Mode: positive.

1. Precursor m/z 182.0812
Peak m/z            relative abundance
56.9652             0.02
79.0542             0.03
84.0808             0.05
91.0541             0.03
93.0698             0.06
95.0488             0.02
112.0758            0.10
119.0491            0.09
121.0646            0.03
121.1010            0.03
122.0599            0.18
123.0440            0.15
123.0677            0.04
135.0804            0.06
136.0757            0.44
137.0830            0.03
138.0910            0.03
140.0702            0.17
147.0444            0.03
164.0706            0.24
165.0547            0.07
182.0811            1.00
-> Ion C9H12NO3+, likely [M+H]+ of C9H11NO3; structure open. Confidence 0.90. RT = 2.2 min.
Fragment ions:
  79.0542 = C6H7+
  84.0808 = C5H10N+ (loss of C4H2O3)
  91.0541 = C7H7+ (loss of C2H5NO3)
  93.0698 = C7H9+ (loss of C2H3NO3)
  95.0488 = C6H7O+ (loss of C3H5NO2)
  112.0758 = C6H10NO+ (loss of C3H2O2)
  119.0491 = C8H7O+ (loss of CH5NO2)
  121.0646 = C8H9O+ (loss of CH3NO2)
  122.0599 = C7H8NO+ (loss of C2H4O2)
  123.0440 = C7H7O2+ (loss of C2H5NO)
  136.0757 = C8H10NO+ (loss of CH2O2)
  138.0910 = C8H12NO+ (loss of CO2)
  140.0702 = C7H10NO2+ (loss of C2H2O)
  147.0444 = C9H7O2+ (loss of H2O + NH3)
  164.0706 = C9H10NO2+ (loss of H2O)
  165.0547 = C9H9O3+ (loss of NH3)
  182.0811 = C9H12NO3+ (precursor)

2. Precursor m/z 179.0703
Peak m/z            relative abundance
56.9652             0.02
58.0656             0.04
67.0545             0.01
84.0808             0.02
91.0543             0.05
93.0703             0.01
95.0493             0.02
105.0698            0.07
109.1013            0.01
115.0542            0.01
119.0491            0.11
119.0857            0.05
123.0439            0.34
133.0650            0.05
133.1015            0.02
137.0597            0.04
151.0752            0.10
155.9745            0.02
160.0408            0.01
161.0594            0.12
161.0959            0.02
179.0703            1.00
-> The ion is C10H11O3+. Confidence 1.00. RT = 2.2 min.
Fragment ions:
  91.0543 = C7H7+ (loss of C3H4O3)
  95.0493 = C6H7O+ (loss of C4H4O2)
  105.0698 = C8H9+ (loss of C2H2O3)
  119.0491 = C8H7O+ (loss of C2H4O2)
  123.0439 = C7H7O2+ (loss of C3H4O)
  133.0650 = C9H9O+ (loss of CH2O2)
  137.0597 = C8H9O2+ (loss of C2H2O)
  151.0752 = C9H11O2+ (loss of CO)
  161.0594 = C10H9O2+ (loss of H2O)
  179.0703 = C10H11O3+ (precursor)

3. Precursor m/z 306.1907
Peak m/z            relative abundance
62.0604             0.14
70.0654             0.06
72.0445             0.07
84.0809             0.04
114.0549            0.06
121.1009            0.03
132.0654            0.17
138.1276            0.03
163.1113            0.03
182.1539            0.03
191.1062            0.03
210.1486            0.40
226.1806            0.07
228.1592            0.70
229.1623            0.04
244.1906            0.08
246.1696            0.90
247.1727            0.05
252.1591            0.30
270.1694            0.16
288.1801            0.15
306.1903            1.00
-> Ion C14H28NO6+, likely [M+H]+ of C14H27NO6; structure open. Confidence 0.99. RT = 2.3 min.
Fragment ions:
  62.0604 = C2H8NO+
  70.0654 = C4H8N+
  72.0445 = C3H6NO+
  84.0809 = C5H10N+
  114.0549 = C5H8NO2+
  132.0654 = C5H10NO3+
  210.1486 = C12H20NO2+ (loss of C2H8O4)
  226.1806 = C13H24NO2+ (loss of CH4O4)
  228.1592 = C12H22NO3+ (loss of C2H6O3)
  244.1906 = C13H26NO3+ (loss of CH2O3)
  246.1696 = C12H24NO4+ (loss of C2H4O2)
  252.1591 = C14H22NO3+ (loss of 3 H2O)
  270.1694 = C14H24NO4+ (loss of 2 H2O)
  288.1801 = C14H26NO5+ (loss of H2O)
  306.1903 = C14H28NO6+ (precursor)

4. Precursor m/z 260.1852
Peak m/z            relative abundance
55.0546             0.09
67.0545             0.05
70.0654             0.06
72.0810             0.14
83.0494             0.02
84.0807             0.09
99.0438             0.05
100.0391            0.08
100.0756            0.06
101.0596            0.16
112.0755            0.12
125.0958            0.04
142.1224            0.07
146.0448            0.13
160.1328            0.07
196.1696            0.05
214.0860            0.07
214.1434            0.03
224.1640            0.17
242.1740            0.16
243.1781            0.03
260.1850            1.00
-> The ion is C13H26NO4+. Confidence 1.00. RT = 2.3 min.
Fragment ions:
  55.0546 = C4H7+
  67.0545 = C5H7+
  70.0654 = C4H8N+
  72.0810 = C4H10N+
  83.0494 = C5H7O+
  84.0807 = C5H10N+
  99.0438 = C5H7O2+
  100.0391 = C4H6NO2+
  100.0756 = C5H10NO+
  101.0596 = C5H9O2+
  112.0755 = C6H10NO+
  125.0958 = C8H13O+
  142.1224 = C8H16NO+
  146.0448 = C5H8NO4+
  160.1328 = C8H18NO2+
  196.1696 = C12H22NO+ (loss of CH2O2 + H2O)
  214.1434 = C11H20NO3+ (loss of C2H6O)
  224.1640 = C13H22NO2+ (loss of 2 H2O)
  242.1740 = C13H24NO3+ (loss of H2O)
  260.1850 = C13H26NO4+ (precursor)

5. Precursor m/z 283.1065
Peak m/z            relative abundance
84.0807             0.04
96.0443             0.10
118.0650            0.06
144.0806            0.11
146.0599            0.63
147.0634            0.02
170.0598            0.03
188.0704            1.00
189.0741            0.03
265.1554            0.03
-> The ion is C16H15N2O3+. Confidence 0.94. RT = 2.3 min.
Chance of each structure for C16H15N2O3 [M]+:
  O=C(O)C(Cc1c[nH]c2ccccc12)[n+]1cccc(O)c1 (in silico): 0.23
  something else: 0.77
Fragment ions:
  96.0443 = C5H6NO+
  118.0650 = C8H8N+
  144.0806 = C10H10N+
  146.0599 = C9H8NO+
  188.0704 = C11H10NO2+ (loss of C5H5NO)

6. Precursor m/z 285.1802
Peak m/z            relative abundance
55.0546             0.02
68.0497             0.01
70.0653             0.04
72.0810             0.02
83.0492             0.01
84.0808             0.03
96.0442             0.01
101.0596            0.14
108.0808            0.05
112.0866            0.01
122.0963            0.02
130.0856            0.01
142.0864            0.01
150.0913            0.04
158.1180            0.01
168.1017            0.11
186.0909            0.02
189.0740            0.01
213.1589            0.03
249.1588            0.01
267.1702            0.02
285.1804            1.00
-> Ion formula probably C14H25N2O4+. Confidence 0.58. RT = 2.3 min.
Chance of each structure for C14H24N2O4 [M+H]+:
  O=C(O)CCCCN=CCCC=NCCCCC(=O)O (in silico): 0.13
  something else: 0.87
Fragment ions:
  55.0546 = C4H7+
  68.0497 = C4H6N+
  70.0653 = C4H8N+
  72.0810 = C4H10N+
  83.0492 = C5H7O+
  84.0808 = C5H10N+
  96.0442 = C5H6NO+
  101.0596 = C5H9O2+
  108.0808 = C7H10N+
  122.0963 = C8H12N+
  130.0856 = C6H12NO2+
  150.0913 = C9H12NO+
  158.1180 = C8H16NO2+
  168.1017 = C9H14NO2+
  186.0909 = C12H12NO+ (loss of C2H13NO3)
  213.1589 = C11H21N2O2+ (loss of C3H4O2)
  249.1588 = C14H21N2O2+ (loss of 2 H2O)
  267.1702 = C14H23N2O3+ (loss of H2O)
  285.1804 = C14H25N2O4+ (precursor)

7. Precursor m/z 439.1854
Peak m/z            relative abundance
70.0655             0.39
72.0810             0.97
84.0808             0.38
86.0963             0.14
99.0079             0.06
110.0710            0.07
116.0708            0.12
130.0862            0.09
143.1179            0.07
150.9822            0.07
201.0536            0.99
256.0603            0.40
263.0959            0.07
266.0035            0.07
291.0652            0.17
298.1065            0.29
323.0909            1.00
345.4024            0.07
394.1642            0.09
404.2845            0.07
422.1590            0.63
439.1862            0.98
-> Ion formula probably C24H27N2O6+. Confidence 0.88. RT = 2.3 min.
Fragment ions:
  70.0655 = C4H8N+
  72.0810 = C4H10N+
  84.0808 = C5H10N+
  86.0963 = C5H12N+
  99.0079 = C4H3O3+
  116.0708 = C5H10NO2+
  130.0862 = C6H12NO2+
  143.1179 = C7H15N2O+
  201.0536 = C12H9O3+
  256.0603 = C14H10NO4+
  291.0652 = C18H11O4+
  298.1065 = C17H16NO4+
  323.0909 = C19H15O5+
  394.1642 = C23H24NO5+ (loss of CH3NO)
  422.1590 = C24H24NO6+ (loss of NH3)
  439.1862 = C24H27N2O6+ (precursor)

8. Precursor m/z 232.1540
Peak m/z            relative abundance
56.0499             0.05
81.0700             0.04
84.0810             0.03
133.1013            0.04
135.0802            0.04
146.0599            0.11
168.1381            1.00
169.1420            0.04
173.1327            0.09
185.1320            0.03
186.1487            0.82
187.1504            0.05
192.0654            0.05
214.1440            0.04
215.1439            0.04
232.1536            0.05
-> The ion is C11H22NO4+. Likely class: Carboxylic acids and derivatives. Confidence 1.00. RT = 2.3 min.
Fragment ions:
  56.0499 = C3H6N+
  81.0700 = C6H9+
  133.1013 = C10H13+ (loss of CH9NO4)
  168.1381 = C10H18NO+ (loss of CH2O2 + H2O)
  186.1487 = C10H20NO2+ (loss of CH2O2)
  232.1536 = C11H22NO4+ (precursor)

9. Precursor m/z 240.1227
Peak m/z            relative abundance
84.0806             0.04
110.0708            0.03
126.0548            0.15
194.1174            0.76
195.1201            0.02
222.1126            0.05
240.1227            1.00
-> Ion C12H18NO4+, likely [M+H]+ of C12H17NO4; structure open. Confidence 0.99. RT = 2.3 min.
Fragment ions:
  84.0806 = C5H10N+
  126.0548 = C6H8NO2+
  194.1174 = C11H16NO2+ (loss of CH2O2)
  222.1126 = C12H16NO3+ (loss of H2O)
  240.1227 = C12H18NO4+ (precursor)

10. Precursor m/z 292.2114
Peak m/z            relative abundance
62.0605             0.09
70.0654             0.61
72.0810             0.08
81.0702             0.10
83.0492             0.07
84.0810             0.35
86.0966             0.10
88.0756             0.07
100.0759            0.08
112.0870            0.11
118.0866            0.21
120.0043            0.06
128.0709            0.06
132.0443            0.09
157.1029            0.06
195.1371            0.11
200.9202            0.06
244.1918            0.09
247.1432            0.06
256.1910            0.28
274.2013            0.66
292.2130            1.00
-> Ion C14H30NO5+, likely [M+H]+ of C14H29NO5; structure open. Confidence 0.90. RT = 2.4 min.
Fragment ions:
  62.0605 = C2H8NO+
  70.0654 = C4H8N+
  72.0810 = C4H10N+
  81.0702 = C6H9+
  83.0492 = C5H7O+
  84.0810 = C5H10N+
  86.0966 = C5H12N+
  88.0756 = C4H10NO+
  100.0759 = C5H10NO+
  118.0866 = C5H12NO2+
  128.0709 = C6H10NO2+
  195.1371 = C12H19O2+ (loss of C2H11NO3)
  256.1910 = C14H26NO3+ (loss of 2 H2O)
  274.2013 = C14H28NO4+ (loss of H2O)
  292.2130 = C14H30NO5+ (precursor)

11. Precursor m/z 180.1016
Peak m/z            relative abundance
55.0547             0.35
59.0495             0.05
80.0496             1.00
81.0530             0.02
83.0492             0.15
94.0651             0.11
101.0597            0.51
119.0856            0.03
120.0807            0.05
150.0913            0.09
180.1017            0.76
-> The ion is C10H14NO2+. Confidence 1.00. RT = 2.4 min.
Chance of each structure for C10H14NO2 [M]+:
  carboxybutylpyridinium, O=C(O)CCCC[n+]1ccccc1: 0.29
  something else: 0.71
Fragment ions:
  55.0547 = C4H7+
  59.0495 = C3H7O+
  80.0496 = C5H6N+
  83.0492 = C5H7O+ (loss of C5H7NO)
  94.0651 = C6H8N+ (loss of C4H6O2)
  101.0597 = C5H9O2+ (loss of C5H5N)
  120.0807 = C8H10N+ (loss of C2H4O2)
  150.0913 = C9H12NO+ (loss of CH2O)
  180.1017 = C10H14NO2+ (precursor)

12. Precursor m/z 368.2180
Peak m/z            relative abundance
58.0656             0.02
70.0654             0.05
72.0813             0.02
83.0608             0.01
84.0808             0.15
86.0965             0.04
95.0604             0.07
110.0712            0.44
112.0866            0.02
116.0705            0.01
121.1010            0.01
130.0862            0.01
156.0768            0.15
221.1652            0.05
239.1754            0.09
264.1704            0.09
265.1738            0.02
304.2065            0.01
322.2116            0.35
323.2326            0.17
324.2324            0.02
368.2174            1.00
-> Ion C18H30N3O5+, likely [M+H]+ of C18H29N3O5; structure open. Confidence 0.92. RT = 2.4 min.
Chance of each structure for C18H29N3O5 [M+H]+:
  O=C(O)CCCCCCCCCCC(=O)NC(Cc1cnc[nH]1)C(=O)O (in silico): 0.21
  something else: 0.79
Fragment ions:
  58.0656 = C3H8N+
  70.0654 = C4H8N+
  72.0813 = C4H10N+
  84.0808 = C5H10N+
  86.0965 = C5H12N+
  95.0604 = C5H7N2+
  110.0712 = C5H8N3+
  112.0866 = C5H10N3+
  156.0768 = C6H10N3O2+
  221.1652 = C13H21N2O+
  239.1754 = C13H23N2O2+
  264.1704 = C14H22N3O2+
  322.2116 = C17H28N3O3+ (loss of CH2O2)
  368.2174 = C18H30N3O5+ (precursor)

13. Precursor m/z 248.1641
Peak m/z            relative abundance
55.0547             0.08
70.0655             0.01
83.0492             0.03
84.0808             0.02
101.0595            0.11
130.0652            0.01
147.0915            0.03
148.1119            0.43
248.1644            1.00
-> The ion is C15H22NO2+. Confidence 1.00. RT = 2.4 min.
Fragment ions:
  55.0547 = C4H7+
  83.0492 = C5H7O+
  84.0808 = C5H10N+
  101.0595 = C5H9O2+
  148.1119 = C10H14N+
  248.1644 = C15H22NO2+ (precursor)

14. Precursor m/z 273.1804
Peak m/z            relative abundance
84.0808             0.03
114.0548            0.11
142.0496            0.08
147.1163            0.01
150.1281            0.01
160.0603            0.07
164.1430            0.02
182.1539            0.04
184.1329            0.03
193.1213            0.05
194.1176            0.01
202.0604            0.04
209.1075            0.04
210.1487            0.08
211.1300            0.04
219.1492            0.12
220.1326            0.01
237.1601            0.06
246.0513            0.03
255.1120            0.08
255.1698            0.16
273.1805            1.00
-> Ion formula probably C13H25N2O4+. Confidence 0.74. RT = 2.4 min.
Fragment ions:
  84.0808 = C5H10N+
  114.0548 = C5H8NO2+
  142.0496 = C6H8NO3+
  147.1163 = C11H15+
  150.1281 = C10H16N+
  160.0603 = C6H10NO4+
  164.1430 = C11H18N+
  182.1539 = C11H20NO+ (loss of C2H5NO3)
  184.1329 = C10H18NO2+ (loss of C3H7NO2)
  193.1213 = C12H17O2+ (loss of CH8N2O2)
  194.1176 = C11H16NO2+ (loss of C2H9NO2)
  210.1487 = C12H20NO2+ (loss of CH5NO2)
  219.1492 = C13H19N2O+ (loss of 3 H2O)
  220.1326 = C13H18NO2+ (loss of 2 H2O + NH3)
  237.1601 = C13H21N2O2+ (loss of 2 H2O)
  255.1698 = C13H23N2O3+ (loss of H2O)
  273.1805 = C13H25N2O4+ (precursor)

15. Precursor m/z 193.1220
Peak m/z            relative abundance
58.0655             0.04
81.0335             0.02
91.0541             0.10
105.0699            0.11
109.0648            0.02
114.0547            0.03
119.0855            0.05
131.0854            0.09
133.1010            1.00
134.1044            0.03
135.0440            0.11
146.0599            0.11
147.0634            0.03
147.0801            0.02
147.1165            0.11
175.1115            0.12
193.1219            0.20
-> The ion is C12H17O2+. Confidence 1.00. RT = 2.4 min.
Fragment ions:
  91.0541 = C7H7+
  105.0699 = C8H9+ (loss of C4H8O2)
  119.0855 = C9H11+ (loss of C3H6O2)
  131.0854 = C10H11+ (loss of C2H6O2)
  133.1010 = C10H13+ (loss of C2H4O2)
  135.0440 = C8H7O2+ (loss of C4H10)
  147.1165 = C11H15+ (loss of CH2O2)
  175.1115 = C12H15O+ (loss of H2O)
  193.1219 = C12H17O2+ (precursor)

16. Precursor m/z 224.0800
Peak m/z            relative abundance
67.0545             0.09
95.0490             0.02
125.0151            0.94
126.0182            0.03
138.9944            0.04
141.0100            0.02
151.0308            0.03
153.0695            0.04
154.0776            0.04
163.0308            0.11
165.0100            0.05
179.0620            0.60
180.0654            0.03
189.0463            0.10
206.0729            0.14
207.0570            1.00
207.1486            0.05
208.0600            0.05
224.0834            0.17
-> Not annotated. RT = 2.5 min

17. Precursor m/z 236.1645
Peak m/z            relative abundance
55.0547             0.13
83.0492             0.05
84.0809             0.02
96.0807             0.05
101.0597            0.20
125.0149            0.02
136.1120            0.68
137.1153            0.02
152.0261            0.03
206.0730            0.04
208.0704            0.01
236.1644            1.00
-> The ion is C14H22NO2+. Confidence 1.00. RT = 2.5 min.
Fragment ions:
  55.0547 = C4H7+
  83.0492 = C5H7O+
  96.0807 = C6H10N+
  101.0597 = C5H9O2+
  136.1120 = C9H14N+
  236.1644 = C14H22NO2+ (precursor)

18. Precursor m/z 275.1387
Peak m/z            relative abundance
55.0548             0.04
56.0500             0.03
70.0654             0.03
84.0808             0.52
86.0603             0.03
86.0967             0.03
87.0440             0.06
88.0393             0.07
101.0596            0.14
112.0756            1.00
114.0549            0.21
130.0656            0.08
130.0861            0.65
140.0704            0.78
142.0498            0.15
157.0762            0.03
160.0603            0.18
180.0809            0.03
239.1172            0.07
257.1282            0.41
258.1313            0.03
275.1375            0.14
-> Ion C15H19N2O3+, likely [M+H]+ of C15H18N2O3; structure open. Confidence 0.95. RT = 2.5 min.
Chance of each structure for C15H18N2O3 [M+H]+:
  O=C(O)CCCCNCC(=O)c1c[nH]c2ccccc12 (in silico): 0.10
  something else: 0.90
Fragment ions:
  55.0548 = C4H7+
  84.0808 = C5H10N+
  87.0440 = C4H7O2+
  88.0393 = C3H6NO2+
  101.0596 = C5H9O2+
  112.0756 = C6H10NO+
  114.0549 = C5H8NO2+
  130.0656 = C9H8N+
  130.0861 = C6H12NO2+
  140.0704 = C7H10NO2+
  142.0498 = C6H8NO3+
  239.1172 = C15H15N2O+ (loss of 2 H2O)
  257.1282 = C15H17N2O2+ (loss of H2O)
  275.1375 = C15H19N2O3+ (precursor)

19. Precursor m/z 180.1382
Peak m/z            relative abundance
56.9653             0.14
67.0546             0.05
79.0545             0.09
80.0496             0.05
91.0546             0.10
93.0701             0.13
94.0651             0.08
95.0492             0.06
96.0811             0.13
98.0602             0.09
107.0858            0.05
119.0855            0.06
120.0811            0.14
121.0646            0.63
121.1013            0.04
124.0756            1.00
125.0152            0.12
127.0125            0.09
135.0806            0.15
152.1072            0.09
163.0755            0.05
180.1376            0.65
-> The ion is C11H18NO+. Confidence 0.96. RT = 2.5 min.
Fragment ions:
  67.0546 = C5H7+
  79.0545 = C6H7+
  80.0496 = C5H6N+
  91.0546 = C7H7+ (loss of C4H11NO)
  93.0701 = C7H9+ (loss of C4H9NO)
  94.0651 = C6H8N+ (loss of C5H10O)
  95.0492 = C6H7O+ (loss of C5H11N)
  96.0811 = C6H10N+ (loss of C5H8O)
  98.0602 = C5H8NO+ (loss of C6H10)
  107.0858 = C8H11+ (loss of C3H7NO)
  119.0855 = C9H11+ (loss of C2H7NO)
  120.0811 = C8H10N+ (loss of C3H8O)
  121.0646 = C8H9O+ (loss of C3H9N)
  121.1013 = C9H13+ (loss of C2H5NO)
  124.0756 = C7H10NO+ (loss of C4H8)
  135.0806 = C9H11O+ (loss of C2H7N)
  152.1072 = C9H14NO+ (loss of C2H4)
  180.1376 = C11H18NO+ (precursor)

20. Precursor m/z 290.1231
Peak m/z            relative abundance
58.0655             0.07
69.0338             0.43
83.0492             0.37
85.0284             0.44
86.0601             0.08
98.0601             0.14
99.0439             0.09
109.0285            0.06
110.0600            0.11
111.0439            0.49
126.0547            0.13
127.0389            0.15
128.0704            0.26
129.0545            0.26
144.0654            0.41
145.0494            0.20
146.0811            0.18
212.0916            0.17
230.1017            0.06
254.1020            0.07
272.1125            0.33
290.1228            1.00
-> The ion is C12H20NO7+. Confidence 0.99. RT = 2.5 min.
Fragment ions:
  58.0655 = C3H8N+
  69.0338 = C4H5O+
  83.0492 = C5H7O+
  85.0284 = C4H5O2+
  86.0601 = C4H8NO+
  98.0601 = C5H8NO+
  99.0439 = C5H7O2+
  109.0285 = C6H5O2+
  110.0600 = C6H8NO+
  111.0439 = C6H7O2+
  126.0547 = C6H8NO2+
  127.0389 = C6H7O3+
  128.0704 = C6H10NO2+
  129.0545 = C6H9O3+
  144.0654 = C6H10NO3+
  145.0494 = C6H9O4+
  146.0811 = C6H12NO3+
  212.0916 = C10H14NO4+ (loss of C2H6O3)
  230.1017 = C10H16NO5+ (loss of C2H4O2)
  254.1020 = C12H16NO5+ (loss of 2 H2O)
  272.1125 = C12H18NO6+ (loss of H2O)
  290.1228 = C12H20NO7+ (precursor)

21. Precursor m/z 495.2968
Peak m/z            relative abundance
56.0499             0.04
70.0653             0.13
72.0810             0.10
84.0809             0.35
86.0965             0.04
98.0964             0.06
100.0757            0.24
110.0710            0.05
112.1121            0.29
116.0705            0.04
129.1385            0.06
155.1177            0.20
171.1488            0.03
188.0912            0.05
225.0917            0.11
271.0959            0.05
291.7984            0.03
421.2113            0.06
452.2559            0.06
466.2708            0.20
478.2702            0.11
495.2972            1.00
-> Ion C28H39N4O4+, likely [M+H]+ of C28H38N4O4; structure open. Confidence 0.92. RT = 2.5 min.
Chance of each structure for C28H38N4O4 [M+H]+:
  O=C1CC2NCCCNCCCCN(CCCN1)C(=O)CCc1ccc(O)c(c1)Oc1ccc2cc1 (in silico): 0.13
  O=C1CC(c2ccc(O)cc2)NCCCNCCCCN(C(=O)C=Cc2ccc(O)cc2)CCCN1: 0.03
  something else: 0.84
Fragment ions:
  56.0499 = C3H6N+
  70.0653 = C4H8N+
  72.0810 = C4H10N+
  84.0809 = C5H10N+
  86.0965 = C5H12N+
  98.0964 = C6H12N+
  100.0757 = C5H10NO+
  110.0710 = C5H8N3+
  112.1121 = C7H14N+
  116.0705 = C5H10NO2+
  129.1385 = C7H17N2+
  155.1177 = C8H15N2O+
  171.1488 = C9H19N2O+
  188.0912 = C8H14NO4+
  225.0917 = C15H13O2+
  271.0959 = C16H15O4+
  421.2113 = C25H29N2O4+ (loss of C3H10N2)
  452.2559 = C26H34N3O4+ (loss of C2H5N)
  466.2708 = C27H36N3O4+ (loss of CH3N)
  478.2702 = C28H36N3O4+ (loss of NH3)
  495.2972 = C28H39N4O4+ (precursor)

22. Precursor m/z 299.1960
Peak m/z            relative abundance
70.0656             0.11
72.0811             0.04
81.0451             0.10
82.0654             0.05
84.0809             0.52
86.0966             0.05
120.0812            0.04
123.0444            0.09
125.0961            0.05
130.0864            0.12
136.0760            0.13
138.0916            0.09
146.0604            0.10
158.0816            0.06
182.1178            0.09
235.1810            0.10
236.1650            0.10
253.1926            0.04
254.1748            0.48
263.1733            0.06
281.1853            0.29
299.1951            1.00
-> Ion formula probably C15H27N2O4+. Confidence 0.79. RT = 2.5 min.
Chance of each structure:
  2-amino-6-(2,10-dioxoazecan-1-yl)hexanoic acid, NC(CCCCN1C(=O)CCCCCCCC1=O)C(=O)O as [M+H]+: 0.07
  9-[[(5S)-5-amino-5-carboxypentyl]amino]-9-oxononanoic acid, NC(CCCCNC(=O)CCCCCCCC(=O)O)C(=O)O as [M+H-H2O]+: 0.04
  N-(2E)-TCO-lysine, NC(CCCCNC(=O)OC1C=CCCCCC1)C(=O)O as [M+H]+: 0.04
  something else: 0.85
Fragment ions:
  70.0656 = C4H8N+
  72.0811 = C4H10N+
  81.0451 = C4H5N2+
  82.0654 = C5H8N+
  84.0809 = C5H10N+
  86.0966 = C5H12N+
  120.0812 = C8H10N+
  123.0444 = C7H7O2+
  125.0961 = C8H13O+
  130.0864 = C6H12NO2+
  136.0760 = C8H10NO+
  138.0916 = C8H12NO+
  146.0604 = C9H8NO+
  158.0816 = C7H12NO3+
  182.1178 = C10H16NO2+
  235.1810 = C14H23N2O+ (loss of CH2O2 + H2O)
  236.1650 = C14H22NO2+ (loss of CH5NO2)
  254.1748 = C14H24NO3+ (loss of CH3NO)
  281.1853 = C15H25N2O3+ (loss of H2O)
  299.1951 = C15H27N2O4+ (precursor)

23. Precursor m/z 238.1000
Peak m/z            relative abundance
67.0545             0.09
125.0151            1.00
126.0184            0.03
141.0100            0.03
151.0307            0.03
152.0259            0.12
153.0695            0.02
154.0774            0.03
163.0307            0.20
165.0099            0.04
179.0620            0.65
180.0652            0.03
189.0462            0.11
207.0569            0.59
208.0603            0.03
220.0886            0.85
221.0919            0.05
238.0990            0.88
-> Level 2: Ketamine | C13H16ClNO | [M+H]+ | CNC1(c2ccccc2Cl)CCCCC1=O. Class: Benzene and substituted derivatives. RT = 2.6 min.
Fragment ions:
  67.0545 = C5H7+
  125.0151 = C7H6Cl+ chlorobenzyl
  141.0100 = C7H6ClO+ (loss of C6H11N)
  151.0307 = C9H8Cl+ (loss of C4H9NO)
  152.0259 = C8H7ClN+ (loss of C5H10O)
  163.0307 = C10H8Cl+ (loss of C3H9NO)
  165.0099 = C9H6ClO+ (loss of C4H11N)
  179.0620 = C11H12Cl+ (loss of C2H5NO)
  189.0462 = C12H10Cl+ (loss of CH7NO)
  207.0569 = C12H12ClO+ (loss of CH5N)
  220.0886 = C13H15ClN+ (loss of H2O)
  238.0990 = C13H17ClNO+ (precursor)

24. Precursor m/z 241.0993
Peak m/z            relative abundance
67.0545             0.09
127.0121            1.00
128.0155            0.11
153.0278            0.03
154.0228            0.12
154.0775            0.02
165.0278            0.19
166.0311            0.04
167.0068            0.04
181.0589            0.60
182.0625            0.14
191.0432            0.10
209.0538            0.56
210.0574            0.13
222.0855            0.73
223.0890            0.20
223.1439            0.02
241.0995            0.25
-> Not annotated. RT = 2.6 min

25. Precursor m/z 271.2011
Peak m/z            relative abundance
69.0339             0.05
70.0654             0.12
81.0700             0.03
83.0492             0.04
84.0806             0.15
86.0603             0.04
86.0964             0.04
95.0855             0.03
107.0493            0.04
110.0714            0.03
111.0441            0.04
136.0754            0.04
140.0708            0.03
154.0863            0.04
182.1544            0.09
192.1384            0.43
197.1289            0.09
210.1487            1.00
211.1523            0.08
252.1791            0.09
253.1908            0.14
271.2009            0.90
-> Ion formula probably C14H27N2O3+. Confidence 0.50. RT = 2.6 min.
Fragment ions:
  69.0339 = C4H5O+
  70.0654 = C4H8N+
  83.0492 = C5H7O+
  84.0806 = C5H10N+
  86.0964 = C5H12N+
  154.0863 = C8H12NO2+
  182.1544 = C11H20NO+ (loss of C3H7NO2)
  192.1384 = C12H18NO+ (loss of C2H9NO2)
  197.1289 = C10H17N2O2+ (loss of C4H10O)
  210.1487 = C12H20NO2+ (loss of C2H7NO)
  253.1908 = C14H25N2O2+ (loss of H2O)
  271.2009 = C14H27N2O3+ (precursor)

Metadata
Species: Mus musculus
Instrument: Q Exactive
Sample: strain: C57BL/6N; time: surgery; material: stool; method: C18 reverse phase, positive mode, Q Exactive; treatment: MV; extract: methanol-water (1:1); latitude and longitude as deposited: 42.06 N, 87.67 W; sleep: sleep deprivation
Data set: ONR Primary - Stool
